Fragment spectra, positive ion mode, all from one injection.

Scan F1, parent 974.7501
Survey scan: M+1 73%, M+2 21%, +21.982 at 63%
956.7391 | 309; 794.6863 | 48 (C48H92NO7+ (loss of C6H12O6)); 633.6357 | 46; 632.6333 | 1000 (C42H82NO2+); 616.6390 | 36; 614.6227 | 264 (C42H80NO+); 602.6234 | 46 (C41H80NO+); 282.2793 | 45 (C18H36NO+); 264.2685 | 527 (C18H34N+); 252.2686 | 28 (C17H34N+)
Annotation: Hex2Cer 18:1;O2/24:0, C54H103NO13, [M+H]+ (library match). RT 501 s. CE 23.

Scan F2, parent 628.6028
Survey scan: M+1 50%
628.6021 | 429 (precursor); 610.5916 | 125 (C42H76NO+ (loss of H2O)); 598.5916 | 57 (C41H76NO+ (loss of CH2O)); 280.2633 | 145 (C18H34NO+); 264.2685 | 100 (C18H34N+); 262.2527 | 1000 (C18H32N+); 250.2528 | 72 (C17H32N+)
Annotation: Ion formula C42H78NO2+; adduct and structure open. RT 515 s. CE 23.

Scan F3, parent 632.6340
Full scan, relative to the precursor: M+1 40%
632.6335 | 414 (precursor); 614.6233 | 121 (C42H80NO+ (loss of H2O)); 602.6236 | 46 (C41H80NO+ (loss of CH2O)); 368.3888 | 29; 282.2790 | 148 (C18H36NO+); 264.2684 | 1000 (C18H34N+); 252.2685 | 70 (C17H34N+)
Annotation: Ion formula C42H82NO2+; adduct and structure open. RT 520 s. CE 23.

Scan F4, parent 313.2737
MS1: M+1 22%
313.2736 | 1000 (precursor); 257.2473 | 34 (C16H33O2+ (loss of C3H4O)); 239.2367 | 21 (C16H31O+ (loss of C3H6O2)); 137.1323 | 6 (C10H17+ (loss of C9H20O3)); 123.1167 | 9 (C9H15+ (loss of C10H22O3)); 109.1012 | 15 (C8H13+); 97.1011 | 9 (C7H13+); 95.0854 | 21 (C7H11+); 85.1012 | 22 (C6H13+); 83.0854 | 18 (C6H11+); 81.0698 | 14 (C6H9+); 71.0854 | 39 (C5H11+); 57.0699 | 33 (C4H9+); 57.0334 | 11 (C3H5O+)
Annotation: Ion formula C19H37O3+; adduct and structure open. RT 508 s. CE 23.

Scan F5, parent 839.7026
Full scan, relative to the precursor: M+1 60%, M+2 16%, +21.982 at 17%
821.6715 | 107; 184.0732 | 1000 (C5H15NO4P+)
Annotation: sphingomyelin; SM 44:3;O2; C49H95N2O6P; [M+H]+. RT 506 s. CE 23.

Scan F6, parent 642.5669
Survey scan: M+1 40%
624.6062 | 195; 612.6079 | 62; 481.4254 | 135 (C30H57O4+ (loss of C8H19NO2)); 453.3931 | 181 (C28H53O4+ (loss of C10H23NO2)); 425.3618 | 113 (C26H49O4+); 397.3314 | 57 (C24H45O4+); 282.2793 | 72 (C18H36NO+); 280.2634 | 135 (C18H34NO+); 276.2688 | 79 (C19H34N+); 264.2690 | 227 (C18H34N+); 262.2529 | 1000 (C18H32N+); 250.2535 | 72 (C17H32N+); 191.1070 | 33; 102.1277 | 85
Annotation: Ion formula C38H76NO6+; adduct and structure open. Class: Glycerolipids. RT 529 s. CE 23.

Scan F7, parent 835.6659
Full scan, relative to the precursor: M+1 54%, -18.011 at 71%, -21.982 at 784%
835.6673 | 866 (precursor); 777.5969 | 31; 776.5923 | 1000 (C44H84NNaO6P+ (loss of C3H9N)); 748.4946 | 28; 652.5995 | 274 (C42H79NNaO2+ (loss of C5H14NO4P))
Annotation: Lipid SM 42:2;O2 (C47H93N2O6P, [M+Na]+); chains and positions are not fixed. RT 509 s. CE 23.

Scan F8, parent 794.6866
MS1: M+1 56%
794.6863 | 855 (precursor); 632.6337 | 180 (C42H82NO2+ (loss of C6H10O5)); 616.6385 | 124 (C42H82NO+ (loss of C6H10O6)); 614.6229 | 361 (C42H80NO+ (loss of C6H12O6)); 602.6232 | 65 (C41H80NO+ (loss of C7H12O6)); 444.3320 | 30; 368.3888 | 31; 282.2790 | 49 (C18H36NO+); 265.2717 | 21; 264.2684 | 1000 (C18H34N+); 252.2686 | 45 (C17H34N+)
Annotation: Ion C48H92NO7+, likely [M+H-H2O]+ of C48H93NO8; structure open. RT 519 s. CE 23.

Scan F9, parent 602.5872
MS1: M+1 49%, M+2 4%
602.5863 | 574 (precursor); 584.5762 | 186 (C40H74NO+ (loss of H2O)); 572.5760 | 75 (C39H74NO+ (loss of CH2O)); 282.2790 | 154 (C18H36NO+); 264.2685 | 1000 (C18H34N+); 254.2478 | 72 (C16H32NO+); 252.2685 | 62 (C17H34N+); 250.2527 | 28; 236.2372 | 442 (C16H30N+); 224.2370 | 30
Annotation: Ion formula C40H76NO2+; adduct and structure open. RT 508 s. CE 23.

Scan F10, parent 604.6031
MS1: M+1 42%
604.6022 | 383 (precursor); 586.5921 | 103 (C40H76NO+ (loss of H2O)); 574.5922 | 51 (C39H76NO+ (loss of CH2O)); 340.3575 | 22; 282.2791 | 144 (C18H36NO+); 265.2720 | 21; 264.2685 | 1000 (C18H34N+); 252.2686 | 71 (C17H34N+)
Annotation: Ion formula C40H78NO2+; adduct and structure open. RT 531 s. CE 23.

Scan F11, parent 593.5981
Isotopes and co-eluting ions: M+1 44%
593.5975 | 971 (precursor); 575.5870 | 45 (C38H75N2O+ (loss of H2O)); 327.3369 | 1000 (C20H43N2O+); 310.3104 | 445 (C20H40NO+); 309.3264 | 640 (C20H41N2+)
Annotation: Ion formula C38H77N2O2+; adduct and structure open. RT 521 s. CE 23.

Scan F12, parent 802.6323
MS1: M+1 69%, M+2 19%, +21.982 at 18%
802.6384 | 191 (precursor); 759.5311 | 35; 185.0769 | 22; 184.0732 | 1000 (C5H15NO4P+)
Annotation: Ion C45H89NO8P+, likely [M+H]+ of C45H88NO8P; structure open. RT 499 s. CE 23.

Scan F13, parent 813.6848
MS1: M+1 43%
634.6492 | 20; 606.5527 | 21; 207.9981 | 81; 184.0732 | 1000 (C5H15NO4P+)
Annotation: SM 42:2;O2, C47H93N2O6P, [M+H]+; sphingomyelin by its class-specific fragments. RT 530 s. CE 23.

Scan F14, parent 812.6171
812.6140 | 57 (precursor); 794.6758 | 36; 632.6251 | 38; 631.6202 | 21; 265.2720 | 36; 264.2686 | 45 (C18H34N+); 207.9981 | 51; 184.0732 | 1000 (C5H15NO4P+)
Annotation: Lipid PC 38:3 (C46H86NO8P, [M+H]+); chains and positions are not fixed. RT 497 s. CE 23.

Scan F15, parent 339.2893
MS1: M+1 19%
339.2893 | 1000 (precursor); 322.3182 | 31; 304.3090 | 20; 265.2527 | 44 (C18H33O+ (loss of C3H6O2)); 121.1012 | 30 (C9H13+); 109.1011 | 18 (C8H13+); 97.1011 | 27 (C7H13+); 95.0856 | 24 (C7H11+); 85.1011 | 16 (C6H13+); 83.0855 | 26 (C6H11+); 81.0699 | 22 (C6H9+); 69.0698 | 16 (C5H9+); 57.0699 | 17 (C4H9+); 57.0334 | 18 (C3H5O+)
Annotation: Ion formula C21H39O3+; adduct and structure open. Possibly formed in the source. RT 515 s. CE 23.

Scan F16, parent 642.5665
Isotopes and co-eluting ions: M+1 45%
481.4248 | 770 (C30H57O4+ (loss of C8H19NO2)); 453.3937 | 1000 (C28H53O4+ (loss of C10H23NO2)); 425.3626 | 614 (C26H49O4+); 397.3311 | 382 (C24H45O4+); 369.2990 | 63 (C22H41O4+); 284.3070 | 25; 225.8549 | 26; 219.8132 | 26; 155.1418 | 23; 102.1280 | 51; 95.0852 | 28
Annotation: Ion formula C38H76NO6+; adduct and structure open. RT 507 s. CE 23.

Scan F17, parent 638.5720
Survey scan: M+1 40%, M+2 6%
620.6370 | 109; 603.5342 | 651 (C39H71O4+ (loss of H2O + NH3)); 394.1728 | 110; 339.2892 | 1000 (C21H39O3+); 324.8818 | 90; 179.7868 | 93; 133.8479 | 96; 86.8955 | 99; 77.0393 | 92 (C6H5+)
Annotation: Fragments are those of a diacylglycerol. Mass fits DG 18:1_18:1, C39H72O5, as [M+NH4]+. RT 519 s. CE 23.

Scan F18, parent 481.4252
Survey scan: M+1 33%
481.4249 | 1000 (precursor); 211.2054 | 26 (C14H27O+); 183.1743 | 35 (C12H23O+); 155.1428 | 43 (C10H19O+); 127.1118 | 23 (C8H15O+); 123.1168 | 13 (C9H15+); 109.1012 | 23 (C8H13+); 99.0802 | 13 (C6H11O+); 97.1011 | 12 (C7H13+); 95.0854 | 32 (C7H11+); 85.1012 | 18 (C6H13+); 81.0698 | 58 (C6H9+); 71.0854 | 24 (C5H11+); 57.0699 | 37 (C4H9+)
Annotation: Ion formula probably C30H57O4+. RT 533 s. CE 23.

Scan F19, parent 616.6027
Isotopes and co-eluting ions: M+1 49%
616.6010 | 596 (precursor); 598.5917 | 175 (C41H76NO+ (loss of H2O)); 586.5913 | 78 (C40H76NO+ (loss of CH2O)); 282.2791 | 141 (C18H36NO+); 268.2635 | 74 (C17H34NO+); 265.2715 | 25; 264.2685 | 1000 (C18H34N+); 252.2684 | 73 (C17H34N+); 250.2528 | 489 (C17H32N+); 238.2529 | 40 (C16H32N+)
Annotation: Cer 41:2;O2, C41H79NO3, [M+H-H2O]+; ceramide by its class-specific fragments. RT 521 s. CE 23.

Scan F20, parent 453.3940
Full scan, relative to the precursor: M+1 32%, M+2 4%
453.3936 | 1000 (precursor); 211.2054 | 14 (C14H27O+); 183.1743 | 56 (C12H23O+); 155.1430 | 67 (C10H19O+); 137.1323 | 12 (C10H17+); 127.1118 | 23 (C8H15O+); 109.1010 | 25 (C8H13+); 99.0803 | 22 (C6H11O+); 95.0855 | 40 (C7H11+); 85.1011 | 18 (C6H13+); 83.0855 | 12 (C6H11+); 81.0699 | 69 (C6H9+); 71.0855 | 34 (C5H11+); 57.0699 | 34 (C4H9+)
Annotation: Ion formula C28H53O4+; adduct and structure open. Possibly formed in the source. RT 532 s. CE 23.

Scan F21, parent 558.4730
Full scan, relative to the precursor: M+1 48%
526.0455 | 107; 433.5310 | 101; 430.1775 | 99; 397.3315 | 734 (C24H45O4+ (loss of C8H19NO2)); 369.3006 | 320 (C22H41O4+ (loss of C10H23NO2)); 302.9488 | 101; 264.2687 | 1000 (C18H34N+); 236.2378 | 285 (C16H30N+); 177.1126 | 91; 125.0489 | 94; 112.8897 | 85; 86.0602 | 91
Annotation: Ion formula C32H64NO6+; adduct and structure open. RT 506 s. CE 23.

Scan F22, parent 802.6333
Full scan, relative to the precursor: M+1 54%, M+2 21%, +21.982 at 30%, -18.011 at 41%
662.6165 | 46; 661.6126 | 1000 (C43H81O4+ (loss of C2H8NO4P)); 185.0774 | 25; 184.0733 | 410 (C5H15NO4P+)
Annotation: Ion formula C45H89NO8P+; adduct and structure open. Class: Glycerophospholipids. RT 529 s. CE 23.

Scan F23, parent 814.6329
185.0768 | 99; 184.0732 | 1000 (C5H15NO4P+)
Annotation: Ion C46H89NO8P+, likely [M+H]+ of C46H88NO8P; structure open. RT 503 s. CE 23.

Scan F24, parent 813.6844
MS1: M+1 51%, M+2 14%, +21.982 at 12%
813.6857 | 32 (precursor); 184.0732 | 1000 (C5H15NO4P+)
Annotation: Ion C47H94N2O6P+, likely [M+H]+ of C47H93N2O6P; structure open. RT 505 s. CE 23.

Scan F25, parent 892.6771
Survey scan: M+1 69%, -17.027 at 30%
860.6792 | 25; 835.6770 | 23; 834.6794 | 337; 184.0733 | 1000 (C5H15NO4P+); 102.1278 | 25
Annotation: phosphatidylcholine; PC 44:5; C52H94NO8P; [M+H]+. RT 521 s. CE 23.

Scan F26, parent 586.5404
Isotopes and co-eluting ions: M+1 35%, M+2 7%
551.5033 | 347 (C35H67O4+ (loss of H2O + NH3)); 431.4649 | 86; 425.3623 | 901; 397.3309 | 1000; 369.3000 | 243; 313.2738 | 518 (C19H37O3+); 285.2710 | 94; 265.2712 | 91; 138.8385 | 80; 133.0859 | 160; 89.0598 | 197; 81.0609 | 91
Annotation: Head-group and chain ions give diacylglycerol: DG 16:0_16:0, C35H68O5, [M+NH4]+. RT 507 s. CE 23.

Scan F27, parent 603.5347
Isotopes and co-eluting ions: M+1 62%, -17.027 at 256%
603.5340 | 1000 (precursor); 339.2896 | 11 (C21H39O3+); 265.2523 | 65 (C18H33O+); 247.2415 | 15 (C18H31+); 149.1322 | 15 (C11H17+); 135.1167 | 16 (C10H15+); 121.1010 | 14 (C9H13+); 111.1167 | 17 (C8H15+); 109.1013 | 20 (C8H13+); 97.1011 | 19 (C7H13+); 95.0854 | 34 (C7H11+); 83.0855 | 21 (C6H11+); 81.0698 | 23 (C6H9+); 69.0698 | 12 (C5H9+)
Annotation: Ion C39H71O4+, likely [M+H-H2O]+ of C39H72O5; structure open. RT 523 s. CE 23.

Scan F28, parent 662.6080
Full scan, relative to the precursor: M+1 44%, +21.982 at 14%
662.6095 | 73 (precursor); 644.5965 | 107 (C42H78NO3+ (loss of H2O)); 607.3906 | 80; 551.3280 | 65; 398.3628 | 64 (C24H48NO3+); 381.3549 | 23; 380.3522 | 1000 (C24H46NO2+)
Annotation: Ion formula C42H80NO4+; adduct and structure open. RT 510 s. CE 23.

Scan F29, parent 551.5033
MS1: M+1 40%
551.5027 | 1000 (precursor); 495.2661 | 8; 239.2369 | 63 (C16H31O+); 221.2265 | 7 (C16H29+); 137.1323 | 10 (C10H17+); 123.1167 | 13 (C9H15+); 109.1011 | 22 (C8H13+); 97.1011 | 15 (C7H13+); 95.0855 | 35 (C7H11+); 85.1011 | 17 (C6H13+); 83.0855 | 22 (C6H11+); 81.0699 | 19 (C6H9+); 71.0855 | 24 (C5H11+); 69.0698 | 7 (C5H9+)
Annotation: Ion formula C35H67O4+; adduct and structure open. Class: Glycerolipids. RT 507 s. CE 23.

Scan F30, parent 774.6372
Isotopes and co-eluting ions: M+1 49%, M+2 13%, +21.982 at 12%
774.6390 | 209 (precursor); 633.5810 | 43 (C41H77O4+ (loss of C3H12NO3P)); 184.0733 | 1000 (C5H15NO4P+)
Annotation: Ion C44H89NO7P+, likely [M+H]+ of C44H88NO7P; structure open. RT 510 s. CE 23.

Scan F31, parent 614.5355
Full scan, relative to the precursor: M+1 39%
520.2605 | 45; 481.4262 | 114 (C30H57O4+ (loss of C6H15NO2)); 453.3936 | 1000 (C28H53O4+ (loss of C8H19NO2)); 446.1613 | 55; 425.3628 | 882 (C26H49O4+ (loss of C10H23NO2)); 397.3318 | 491 (C24H45O4+); 389.1777 | 44; 369.3000 | 197 (C22H41O4+); 287.9357 | 51; 262.2527 | 77 (C18H32N+); 184.2178 | 48; 115.8570 | 47
Annotation: Ion C36H72NO6+, likely [M+NH4]+ of C36H68O6; structure open. RT 507 s. CE 23.

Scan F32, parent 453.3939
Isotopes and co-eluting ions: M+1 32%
453.3935 | 1000 (precursor); 211.2057 | 15 (C14H27O+); 183.1744 | 38 (C12H23O+); 155.1430 | 60 (C10H19O+); 137.1326 | 10 (C10H17+); 127.1118 | 29 (C8H15O+); 109.1011 | 27 (C8H13+); 99.0805 | 15 (C6H11O+); 95.0855 | 37 (C7H11+); 85.1012 | 18 (C6H13+); 83.0856 | 11 (C6H11+); 81.0698 | 71 (C6H9+); 71.0855 | 24 (C5H11+); 57.0699 | 33 (C4H9+)
Annotation: Ion formula C28H53O4+; adduct and structure open. RT 504 s. CE 23.

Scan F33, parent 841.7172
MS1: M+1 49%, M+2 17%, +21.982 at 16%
841.7054 | 27 (precursor); 823.6880 | 86; 184.0732 | 1000 (C5H15NO4P+)
Annotation: Level 3: SM 44:2;O2 | C49H97N2O6P | [M+H]+. RT 524 s. CE 23.

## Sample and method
Source: Homo sapiens
Instrument: Thermo Orbitrap Exploris 240
Preparation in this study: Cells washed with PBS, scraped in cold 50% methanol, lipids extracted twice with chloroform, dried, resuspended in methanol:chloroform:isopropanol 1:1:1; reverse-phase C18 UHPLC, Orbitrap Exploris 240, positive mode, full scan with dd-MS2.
Treatment: HCMV infection (TB40/E-GFP)
Material: cultured fibroblast cells
Strain: HFF-hTERT fibroblasts
Time: 72 hours post infection
Run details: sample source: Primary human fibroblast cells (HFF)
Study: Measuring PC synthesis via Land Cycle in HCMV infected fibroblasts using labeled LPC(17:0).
